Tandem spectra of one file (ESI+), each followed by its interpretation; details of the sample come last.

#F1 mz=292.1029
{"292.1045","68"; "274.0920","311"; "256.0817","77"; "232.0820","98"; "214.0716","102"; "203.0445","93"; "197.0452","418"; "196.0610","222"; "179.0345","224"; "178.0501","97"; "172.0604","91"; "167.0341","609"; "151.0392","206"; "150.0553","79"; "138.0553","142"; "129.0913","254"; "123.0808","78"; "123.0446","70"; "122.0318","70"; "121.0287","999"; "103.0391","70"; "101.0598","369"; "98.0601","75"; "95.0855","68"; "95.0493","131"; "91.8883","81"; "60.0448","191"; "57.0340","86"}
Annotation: Ion formula C11H18NO8+; adduct and structure open. Confidence 1.00. RT 3.8 min.
Peak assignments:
- m/z 57.0340 C3H5O+
- m/z 60.0448 C2H6NO+
- m/z 95.0493 C6H7O+ loss of C5H11NO7
- m/z 95.0855 C7H11+ loss of C4H7NO8
- m/z 98.0601 C5H8NO+ loss of C6H10O7
- m/z 101.0598 C5H9O2+ loss of C6H9NO6
- m/z 103.0391 C4H7O3+ loss of C7H11NO5
- m/z 121.0287 C7H5O2+ loss of C4H13NO6
- m/z 123.0446 C7H7O2+ loss of C4H11NO6
- m/z 123.0808 C8H11O+ loss of C3H7NO7
- m/z 129.0913 C7H13O2+ loss of C4H5NO6
- m/z 138.0553 C7H8NO2+ loss of C4H10O6
- m/z 150.0553 C8H8NO2+ loss of C3H10O6
- m/z 151.0392 C8H7O3+ loss of C3H11NO5
- m/z 167.0341 C8H7O4+ loss of C3H11NO4
- m/z 172.0604 C7H10NO4+ loss of C4H8O4
- m/z 178.0501 C9H8NO3+ loss of C2H10O5
- m/z 179.0345 C9H7O4+ loss of C2H11NO4
- m/z 196.0610 C9H10NO4+ loss of C2H8O4
- m/z 197.0452 C9H9O5+ loss of C2H9NO3
- m/z 214.0716 C9H12NO5+ loss of C2H6O3
- m/z 232.0820 C9H14NO6+ loss of C2H4O2
- m/z 256.0817 C11H14NO6+ loss of 2 H2O
- m/z 274.0920 C11H16NO7+ loss of H2O
- m/z 292.1045 C11H18NO8+ precursor

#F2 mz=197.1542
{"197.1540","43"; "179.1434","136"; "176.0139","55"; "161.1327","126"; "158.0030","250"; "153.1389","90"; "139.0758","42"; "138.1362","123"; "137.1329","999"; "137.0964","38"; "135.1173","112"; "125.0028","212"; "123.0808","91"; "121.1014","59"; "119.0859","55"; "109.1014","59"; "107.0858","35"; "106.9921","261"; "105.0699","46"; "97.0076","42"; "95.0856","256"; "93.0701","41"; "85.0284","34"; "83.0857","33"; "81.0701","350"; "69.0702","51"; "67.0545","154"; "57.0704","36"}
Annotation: Ion formula C12H21O2+; adduct and structure open. Confidence 1.00. RT 3.8 min.
Peak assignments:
- m/z 67.0545 C5H7+ loss of C7H14O2
- m/z 69.0702 C5H9+ loss of C7H12O2
- m/z 81.0701 C6H9+ loss of C6H12O2
- m/z 93.0701 C7H9+ loss of C5H12O2
- m/z 95.0856 C7H11+ loss of C5H10O2
- m/z 105.0699 C8H9+ loss of C4H12O2
- m/z 109.1014 C8H13+ loss of C4H8O2
- m/z 119.0859 C9H11+ loss of C3H10O2
- m/z 121.1014 C9H13+ loss of C3H8O2
- m/z 123.0808 C8H11O+ loss of C4H10O
- m/z 135.1173 C10H15+ loss of C2H6O2
- m/z 137.1329 C10H17+ loss of C2H4O2
- m/z 139.0758 C8H11O2+ loss of C4H10
- m/z 161.1327 C12H17+ loss of 2 H2O
- m/z 179.1434 C12H19O+ loss of H2O
- m/z 197.1540 C12H21O2+ precursor

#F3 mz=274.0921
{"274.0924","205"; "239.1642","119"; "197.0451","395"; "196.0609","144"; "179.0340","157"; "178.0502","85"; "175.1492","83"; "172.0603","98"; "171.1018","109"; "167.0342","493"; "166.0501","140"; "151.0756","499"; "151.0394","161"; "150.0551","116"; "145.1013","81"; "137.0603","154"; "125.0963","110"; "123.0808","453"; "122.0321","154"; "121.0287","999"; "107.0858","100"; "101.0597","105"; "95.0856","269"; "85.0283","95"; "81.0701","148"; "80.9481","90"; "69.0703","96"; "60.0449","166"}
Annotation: Ion formula C11H16NO7+; adduct and structure open. Confidence 0.98. May be an in-source fragment of F1. RT 3.8 min.
Peak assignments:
- m/z 60.0449 C2H6NO+
- m/z 69.0703 C5H9+
- m/z 81.0701 C6H9+ loss of C5H7NO7
- m/z 85.0283 C4H5O2+ loss of C7H11NO5
- m/z 95.0856 C7H11+ loss of C4H5NO7
- m/z 101.0597 C5H9O2+ loss of C6H7NO5
- m/z 107.0858 C8H11+ loss of C3H5NO7
- m/z 121.0287 C7H5O2+ loss of C4H11NO5
- m/z 123.0808 C8H11O+ loss of C3H5NO6
- m/z 125.0963 C8H13O+ loss of C3H3NO6
- m/z 137.0603 C8H9O2+ loss of C3H7NO5
- m/z 150.0551 C8H8NO2+ loss of C3H8O5
- m/z 151.0394 C8H7O3+ loss of C3H9NO4
- m/z 151.0756 C9H11O2+ loss of C2H5NO5
- m/z 166.0501 C8H8NO3+ loss of C3H8O4
- m/z 167.0342 C8H7O4+ loss of C3H9NO3
- m/z 171.1018 C9H15O3+ loss of C2HNO4
- m/z 172.0603 C7H10NO4+ loss of C4H6O3
- m/z 178.0502 C9H8NO3+ loss of C2H8O4
- m/z 179.0340 C9H7O4+ loss of C2H9NO3
- m/z 196.0609 C9H10NO4+ loss of C2H6O3
- m/z 197.0451 C9H9O5+ loss of C2H7NO2
- m/z 274.0924 C11H16NO7+ precursor

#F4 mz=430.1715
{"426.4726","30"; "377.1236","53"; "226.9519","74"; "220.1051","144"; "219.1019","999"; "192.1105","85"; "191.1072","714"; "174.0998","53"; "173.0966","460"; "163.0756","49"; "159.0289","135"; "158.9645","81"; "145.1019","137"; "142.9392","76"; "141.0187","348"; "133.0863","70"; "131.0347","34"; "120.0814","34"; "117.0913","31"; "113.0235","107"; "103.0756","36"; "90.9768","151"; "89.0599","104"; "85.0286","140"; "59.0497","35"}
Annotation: Likely formula C19H24O10 ([M+NH4]+, ion C19H28NO10+). Confidence 0.99. RT 3.0 min.
Possible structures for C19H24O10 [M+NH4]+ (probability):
- 0.14 CC(Cc1ccc(C(C)C(=O)OC2OC(C(=O)O)C(O)C(O)C2O)cc1)C(=O)O
- 0.04 CC(Cc1ccc(C(C)C(=O)O)cc1)C(=O)OC1OC(C(=O)O)C(O)C(O)C1O (in silico)
- 0.82 other
Peak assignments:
- m/z 85.0286 C4H5O2+
- m/z 89.0599 C4H9O2+
- m/z 113.0235 C5H5O3+
- m/z 133.0863 C6H13O3+
- m/z 141.0187 C6H5O4+
- m/z 145.1019 C11H13+
- m/z 159.0289 C6H7O5+
- m/z 163.0756 C10H11O2+
- m/z 173.0966 C12H13O+
- m/z 191.1072 C12H15O2+
- m/z 219.1019 C13H15O3+
- m/z 377.1236 C19H21O8+ loss of 2 H2O + NH3

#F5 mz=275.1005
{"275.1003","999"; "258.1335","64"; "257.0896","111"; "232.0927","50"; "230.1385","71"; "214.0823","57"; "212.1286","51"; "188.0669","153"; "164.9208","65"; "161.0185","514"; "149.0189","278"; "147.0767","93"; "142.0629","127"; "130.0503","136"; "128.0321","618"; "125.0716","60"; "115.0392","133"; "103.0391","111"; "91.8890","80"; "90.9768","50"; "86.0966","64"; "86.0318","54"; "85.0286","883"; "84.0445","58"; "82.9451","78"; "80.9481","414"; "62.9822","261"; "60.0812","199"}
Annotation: Likely formula C12H16N2O4 ([M+Na]+, ion C12H16N2NaO4+). Likely class: Carboxylic acids and derivatives. Confidence 0.97. RT 0.5 min.
Possible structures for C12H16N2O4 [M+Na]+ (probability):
- 0.05 H-Phe-Ser-OH, NC(Cc1ccccc1)C(=O)NC(CO)C(=O)O
- 0.05 Ser-phe, NC(CO)C(=O)NC(Cc1ccccc1)C(=O)O
- 0.90 other
Peak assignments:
- m/z 60.0812 C3H10N+
- m/z 84.0445 C4H6NO+ loss of C8H10NNaO3
- m/z 85.0286 C4H5O2+ loss of C8H11N2NaO2
- m/z 86.0966 C5H12N+ loss of C7H4NNaO4
- m/z 103.0391 C4H7O3+ loss of C8H9N2NaO
- m/z 115.0392 C5H7O3+ loss of C7H9N2NaO
- m/z 125.0716 C6H9N2O+ loss of C6H7NaO3
- m/z 128.0321 C3H7NNaO3+ loss of C9H9NO
- m/z 130.0503 C5H8NO3+ loss of C7H8NNaO
- m/z 142.0629 C8H9NNa+ loss of C4H7NO4
- m/z 147.0767 C5H11N2O3+ loss of C7H5NaO
- m/z 257.0896 C12H14N2NaO3+ loss of H2O
- m/z 275.1003 C12H16N2NaO4+ precursor

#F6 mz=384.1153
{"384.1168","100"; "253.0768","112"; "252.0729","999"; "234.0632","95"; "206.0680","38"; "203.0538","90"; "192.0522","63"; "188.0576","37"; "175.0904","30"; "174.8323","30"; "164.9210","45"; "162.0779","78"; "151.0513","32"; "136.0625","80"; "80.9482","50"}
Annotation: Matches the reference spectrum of S-N6-succinyladenosine. Formula C14H17N5O8, ion [M+H]+, structure O=C(O)CC(Nc1ncnc2c1ncn2C1OC(CO)C(O)C1O)C(=O)O. Class: Nucleosides, nucleotides, and analogues > Purine nucleosides. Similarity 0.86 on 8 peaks. RT 0.7 min.
Peak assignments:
- m/z 136.0625 C5H6N5+ protonated adenine
- m/z 162.0779 C7H8N5+
- m/z 188.0576 C8H6N5O+ loss of C6H12O7
- m/z 192.0522 C7H6N5O2+ loss of C7H12O6
- m/z 206.0680 C8H8N5O2+ loss of C6H10O6
- m/z 234.0632 C9H8N5O3+ loss of C5H10O5
- m/z 252.0729 C9H10N5O4+ (*n1cnc2c(NC(CC(=O)O)C(=O)O)ncnc21)
- m/z 384.1168 C14H18N5O8+ precursor

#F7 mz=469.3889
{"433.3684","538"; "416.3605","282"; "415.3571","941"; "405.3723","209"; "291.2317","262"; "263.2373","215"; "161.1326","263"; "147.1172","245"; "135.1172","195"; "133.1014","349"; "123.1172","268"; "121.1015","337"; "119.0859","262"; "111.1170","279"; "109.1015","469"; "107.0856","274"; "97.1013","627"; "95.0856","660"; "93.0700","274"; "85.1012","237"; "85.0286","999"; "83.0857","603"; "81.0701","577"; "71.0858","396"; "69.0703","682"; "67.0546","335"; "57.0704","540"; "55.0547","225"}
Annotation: Tentative composition C28H53O5+. This ion alone may not settle the call. Confidence 0.86. RT 6.9 min.
Peak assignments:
- m/z 55.0547 C4H7+
- m/z 57.0704 C4H9+
- m/z 67.0546 C5H7+
- m/z 69.0703 C5H9+
- m/z 71.0858 C5H11+
- m/z 81.0701 C6H9+
- m/z 83.0857 C6H11+
- m/z 85.0286 C4H5O2+
- m/z 85.1012 C6H13+
- m/z 93.0700 C7H9+
- m/z 95.0856 C7H11+
- m/z 97.1013 C7H13+
- m/z 107.0856 C8H11+
- m/z 109.1015 C8H13+
- m/z 111.1170 C8H15+
- m/z 119.0859 C9H11+
- m/z 121.1015 C9H13+
- m/z 123.1172 C9H15+
- m/z 133.1014 C10H13+
- m/z 135.1172 C10H15+
- m/z 147.1172 C11H15+
- m/z 161.1326 C12H17+
- m/z 263.2373 C18H31O+
- m/z 405.3723 C27H49O2+ loss of CH2O2 + H2O
- m/z 415.3571 C28H47O2+ loss of 3 H2O
- m/z 433.3684 C28H49O3+ loss of 2 H2O

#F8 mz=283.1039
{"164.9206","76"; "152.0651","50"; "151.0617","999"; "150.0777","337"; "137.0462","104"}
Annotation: Likely formula C11H14N4O5 ([M+H]+, ion C11H15N4O5+). Confidence 0.98. RT 0.5 min.
Possible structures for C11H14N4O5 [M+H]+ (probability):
- 0.06 1-Methylinosine, Cn1cnc2c(ncn2C2OC(CO)C(O)C2O)c1=O
- 0.05 6-O-methylinosine, COc1ncnc2c1ncn2C1OC(CO)C(O)C1O
- 0.89 other
Peak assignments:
- m/z 137.0462 C5H5N4O+ loss of C6H10O4
- m/z 151.0617 C6H7N4O+ loss of C5H8O4

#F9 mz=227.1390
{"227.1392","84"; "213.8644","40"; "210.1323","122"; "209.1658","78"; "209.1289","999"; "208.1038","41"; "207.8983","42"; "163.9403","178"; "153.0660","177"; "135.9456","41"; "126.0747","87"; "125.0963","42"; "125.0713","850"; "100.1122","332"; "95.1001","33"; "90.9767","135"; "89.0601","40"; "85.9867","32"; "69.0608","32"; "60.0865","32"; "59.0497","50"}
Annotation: Likely formula C11H18N2O3 ([M+H]+, ion C11H19N2O3+). Confidence 0.96. RT 1.3 min.
Peak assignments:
- m/z 59.0497 C3H7O+ loss of C8H12N2O2
- m/z 100.1122 C6H14N+ loss of C5H5NO3
- m/z 125.0713 C6H9N2O+ loss of C5H10O2
- m/z 125.0963 C8H13O+ loss of C3H6N2O2
- m/z 153.0660 C7H9N2O2+ loss of C4H10O
- m/z 209.1289 C11H17N2O2+ loss of H2O
- m/z 227.1392 C11H19N2O3+ precursor

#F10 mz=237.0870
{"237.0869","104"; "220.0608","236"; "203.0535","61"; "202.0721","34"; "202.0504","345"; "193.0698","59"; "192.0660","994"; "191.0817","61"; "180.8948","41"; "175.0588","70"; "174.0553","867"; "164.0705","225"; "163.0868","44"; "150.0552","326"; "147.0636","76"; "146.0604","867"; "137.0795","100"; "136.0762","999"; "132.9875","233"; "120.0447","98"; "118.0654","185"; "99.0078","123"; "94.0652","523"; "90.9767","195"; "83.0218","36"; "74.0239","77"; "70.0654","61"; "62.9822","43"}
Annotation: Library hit: Formylkynurenine; C11H12N2O4; [M+H]+; c1cccc(NC=O)c1C(=O)CC(N)C(=O)O. Compound class: Organooxygen compounds. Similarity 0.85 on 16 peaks. RT 0.6 min.
Peak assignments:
- m/z 70.0654 C4H8N+ loss of C7H5NO4
- m/z 74.0239 C2H4NO2+ loss of C9H9NO2
- m/z 94.0652 C6H8N+ loss of C5H5NO4
- m/z 99.0078 C4H3O3+ loss of C7H10N2O
- m/z 118.0654 C8H8N+ loss of C3H5NO4
- m/z 120.0447 C7H6NO+ (*c1ccccc1NC=O)
- m/z 136.0762 C8H10NO+ loss of C3H3NO3
- m/z 146.0604 C9H8NO+ loss of C2H5NO3
- m/z 150.0552 C8H8NO2+ (*C(=O)c1ccccc1NC=O)
- m/z 163.0868 C9H11N2O+ loss of C2H2O3
- m/z 164.0705 C9H10NO2+ (*CC(=O)c1ccccc1NC=O)
- m/z 174.0553 C10H8NO2+ loss of CH5NO2
- m/z 191.0817 C10H11N2O2+ loss of CH2O2
- m/z 192.0660 C10H10NO3+ loss of CH3NO
- m/z 202.0504 C11H8NO3+ loss of H2O + NH3
- m/z 220.0608 C11H10NO4+ loss of NH3
- m/z 237.0869 C11H13N2O4+ precursor

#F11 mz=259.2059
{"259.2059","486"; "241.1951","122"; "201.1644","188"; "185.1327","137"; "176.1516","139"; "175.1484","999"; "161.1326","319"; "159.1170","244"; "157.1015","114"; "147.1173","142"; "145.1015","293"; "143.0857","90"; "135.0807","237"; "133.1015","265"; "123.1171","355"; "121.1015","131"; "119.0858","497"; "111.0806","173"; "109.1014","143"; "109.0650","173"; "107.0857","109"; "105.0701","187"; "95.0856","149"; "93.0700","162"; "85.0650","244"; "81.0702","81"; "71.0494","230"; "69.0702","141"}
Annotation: Ion formula C18H27O+; adduct and structure open. Likely class: Prenol lipids. Confidence 1.00. RT 6.4 min.
Peak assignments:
- m/z 69.0702 C5H9+ loss of C13H18O
- m/z 71.0494 C4H7O+ loss of C14H20
- m/z 81.0702 C6H9+ loss of C12H18O
- m/z 85.0650 C5H9O+ loss of C13H18
- m/z 93.0700 C7H9+ loss of C11H18O
- m/z 95.0856 C7H11+ loss of C11H16O
- m/z 105.0701 C8H9+ loss of C10H18O
- m/z 107.0857 C8H11+ loss of C10H16O
- m/z 109.0650 C7H9O+ loss of C11H18
- m/z 109.1014 C8H13+ loss of C10H14O
- m/z 111.0806 C7H11O+ loss of C11H16
- m/z 119.0858 C9H11+ loss of C9H16O
- m/z 121.1015 C9H13+ loss of C9H14O
- m/z 123.1171 C9H15+ loss of C9H12O
- m/z 133.1015 C10H13+ loss of C8H14O
- m/z 135.0807 C9H11O+ loss of C9H16
- m/z 143.0857 C11H11+ loss of C7H16O
- m/z 145.1015 C11H13+ loss of C7H14O
- m/z 147.1173 C11H15+ loss of C7H12O
- m/z 157.1015 C12H13+ loss of C6H14O
- m/z 159.1170 C12H15+ loss of C6H12O
- m/z 161.1326 C12H17+ loss of C6H10O
- m/z 175.1484 C13H19+ loss of C5H8O
- m/z 185.1327 C14H17+ loss of C4H10O
- m/z 201.1644 C15H21+ loss of C3H6O
- m/z 241.1951 C18H25+ loss of H2O
- m/z 259.2059 C18H27O+ precursor

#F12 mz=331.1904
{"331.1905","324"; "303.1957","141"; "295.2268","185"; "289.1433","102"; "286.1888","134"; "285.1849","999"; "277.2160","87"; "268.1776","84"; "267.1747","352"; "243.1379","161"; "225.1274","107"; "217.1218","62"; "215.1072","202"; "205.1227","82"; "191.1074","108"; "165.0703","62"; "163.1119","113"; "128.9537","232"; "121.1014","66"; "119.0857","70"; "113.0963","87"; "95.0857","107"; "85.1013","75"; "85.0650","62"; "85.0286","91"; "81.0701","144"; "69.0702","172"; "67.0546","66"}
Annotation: Ion formula C20H27O4+; adduct and structure open. Confidence 1.00. RT 4.2 min.
Peak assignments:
- m/z 67.0546 C5H7+
- m/z 69.0702 C5H9+
- m/z 81.0701 C6H9+
- m/z 85.0286 C4H5O2+
- m/z 85.0650 C5H9O+
- m/z 85.1013 C6H13+
- m/z 95.0857 C7H11+
- m/z 113.0963 C7H13O+
- m/z 119.0857 C9H11+
- m/z 121.1014 C9H13+
- m/z 163.1119 C11H15O+ loss of C9H12O3
- m/z 165.0703 C13H9+ loss of C7H18O4
- m/z 191.1074 C12H15O2+ loss of C8H12O2
- m/z 205.1227 C13H17O2+ loss of C7H10O2
- m/z 215.1072 C14H15O2+ loss of C6H12O2
- m/z 217.1218 C14H17O2+ loss of C6H10O2
- m/z 225.1274 C16H17O+ loss of C4H10O3
- m/z 243.1379 C16H19O2+ loss of C4H8O2
- m/z 267.1747 C19H23O+ loss of CH2O2 + H2O
- m/z 285.1849 C19H25O2+ loss of CH2O2
- m/z 289.1433 C17H21O4+ loss of C3H6
- m/z 303.1957 C19H27O3+ loss of CO
- m/z 331.1905 C20H27O4+ precursor

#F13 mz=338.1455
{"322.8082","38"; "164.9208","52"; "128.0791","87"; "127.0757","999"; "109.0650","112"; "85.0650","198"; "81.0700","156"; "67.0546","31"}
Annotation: Likely formula C13H20O9 ([M+NH4]+, ion C13H24NO9+). Confidence 0.96. RT 1.4 min.
Peak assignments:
- m/z 81.0700 C6H9+
- m/z 85.0650 C5H9O+
- m/z 109.0650 C7H9O+
- m/z 127.0757 C7H11O2+

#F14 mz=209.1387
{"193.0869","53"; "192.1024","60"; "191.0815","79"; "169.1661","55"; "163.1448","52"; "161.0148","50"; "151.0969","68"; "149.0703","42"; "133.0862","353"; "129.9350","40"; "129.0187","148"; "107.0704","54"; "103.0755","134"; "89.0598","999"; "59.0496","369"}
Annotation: Likely formula C9H20O5 ([M+H]+, ion C9H21O5+). Likely class: Organooxygen compounds. Confidence 0.97. RT 1.0 min.
Possible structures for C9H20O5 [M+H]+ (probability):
- 0.16 2-[2-[2-(2-hydroxyethoxy)ethoxy]ethoxy]propan-1-ol, CC(CO)OCCOCCOCCO (in silico)
- 0.06 COCCOCCOCCOCCO
- 0.78 other
Peak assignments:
- m/z 59.0496 C3H7O+ loss of C6H14O4
- m/z 89.0598 C4H9O2+ loss of C5H12O3
- m/z 103.0755 C5H11O2+ loss of C4H10O3
- m/z 107.0704 C4H11O3+ loss of C5H10O2
- m/z 133.0862 C6H13O3+ loss of C3H8O2
- m/z 151.0969 C6H15O4+ loss of C3H6O

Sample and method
Source: Homo sapiens
Instrument: Q Exactive
Study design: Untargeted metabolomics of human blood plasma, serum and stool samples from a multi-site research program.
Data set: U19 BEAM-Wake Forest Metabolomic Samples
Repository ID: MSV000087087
